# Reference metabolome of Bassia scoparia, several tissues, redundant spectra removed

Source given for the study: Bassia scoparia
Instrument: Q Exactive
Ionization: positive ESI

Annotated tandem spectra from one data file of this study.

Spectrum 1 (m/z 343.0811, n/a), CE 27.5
strong (>30%): 163.0391 [C9H7O3+] 343.0813 [C18H15O7+ precursor]
medium (5-30%): 165.0185 [C8H5O4+] 282.0524 [C16H10O5+•] 310.0472 [C17H10O6+•] 328.0579
weak (<5%): 177.0546 [C10H9O3+] 254.0581 299.0557 [C16H11O6+ loss of C2H4O] 300.0631
C18H15O7+; most likely C18H14O7 as [M+H]+. No structure assigned.

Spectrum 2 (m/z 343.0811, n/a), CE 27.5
strong (>30%): 165.0184 [C8H5O4+] 343.0811 [C18H15O7+ precursor]
medium (5-30%): 141.0183 [C6H5O4+] 183.0289 [C8H7O5+] 254.0573 [C15H10O4+•] 282.0522 [C16H10O5+•] 310.0470 [C17H10O6+•] 325.0706 [C18H13O6+ loss of H2O] 328.0575 [C17H12O7+•]
weak (<5%): 55.0187 [C3H3O+]
C18H15O7+; most likely C18H14O7 as [M+H]+. No structure assigned.

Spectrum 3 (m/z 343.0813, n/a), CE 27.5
strong (>30%): 343.0814 [C18H15O7+ precursor]
medium (5-30%): 148.0520 [C9H8O2+•] 180.0054 198.0162 [C8H6O6+•] 281.0447 [C16H9O5+ loss of C2H6O2] 310.0474 [C17H10O6+•] 328.0579 [C17H12O7+•]
weak (<5%): 181.0134 [C8H5O5+] 282.0522 [C16H10O5+•] 309.0397 [C17H9O6+ loss of CH6O]
C18H15O7+; most likely C18H14O7 as [M+H]+. No structure assigned. Likely class: Isoflavonoids.
Chance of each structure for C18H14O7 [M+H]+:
COc1cccc(-c2coc3cc4c(c(O)c3c2=O)OCO4)c1OC (in silico) (0.09)
COc1c(O)cccc1-c1coc2cc3c(c(OC)c2c1=O)OCO3 (in silico) (0.04)
not listed (0.87)

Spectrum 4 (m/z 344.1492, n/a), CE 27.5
strong (>30%): 145.0285 [C9H5O2+] 177.0548 [C10H9O3+]
medium (5-30%): 89.0393 91.0549 117.0339 [C8H5O+] 149.0599 [C9H9O2+] 151.0755 [C9H11O2+]
weak (<5%): 86.0970 119.0495 [C8H7O+] 344.1494 [C19H22NO5+ precursor]
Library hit: n-feruloyl-3-methoxytyramine; C19H21NO5; [M+H]+; COc1cc(C=CC(O)=NCCc2ccc(O)c(OC)c2)ccc1O.

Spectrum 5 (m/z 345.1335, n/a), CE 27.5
strong (>30%): 137.0599 [C8H9O2+]
medium (5-30%): 122.0366
weak (<5%): 94.0419 161.0599 175.0759 191.0705 [C11H11O3+] 253.0866 265.0859 285.1121 [C17H17O4+ loss of C2H4O2] 309.1128
C19H21O6+; most likely C19H20O6 as [M+H]+. No structure assigned.

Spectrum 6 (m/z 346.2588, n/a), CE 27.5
strong (>30%): 55.0552 [C4H7+] 67.0551 [C5H7+] 79.0551 [C6H7+] 81.0704 [C6H9+] 91.0547 [C7H7+] 93.0705 [C7H9+] 95.0863 [C7H11+] 107.0858 [C8H11+] 121.1015 [C9H13+] 293.2111 [C18H29O3+ loss of 2 H2O + NH3]
C18H36NO5+; most likely C18H32O5 as [M+NH4]+. No structure assigned.

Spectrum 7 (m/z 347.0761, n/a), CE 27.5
strong (>30%): 347.0760 [C17H15O8+ precursor]
medium (5-30%): 154.9976 182.9926 198.0160 [C8H6O6+•] 201.0031 [C7H5O7+] 213.0393 [C9H9O6+] 216.0266 [C8H8O7+•] 317.0293 [C15H9O8+ loss of C2H6] 332.0525 [C16H12O8+•]
weak (<5%): 134.0363 [C8H6O2+•]
Ion formula C17H15O8+; adduct and structure open.

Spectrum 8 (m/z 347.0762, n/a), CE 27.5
strong (>30%): 347.0761 [C17H15O8+ precursor]
medium (5-30%): 68.9979 [C3HO2+] 147.0442 [C9H7O2+] 150.0312 [C8H6O3+•] 166.9976 168.0055 [C7H4O5+•] 185.0082 [C7H5O6+] 314.0421 [C16H10O7+•] 317.0291 [C15H9O8+ loss of C2H6] 332.0527 [C16H12O8+•]
C17H15O8+; most likely C17H14O8 as [M+H]+. No structure assigned.
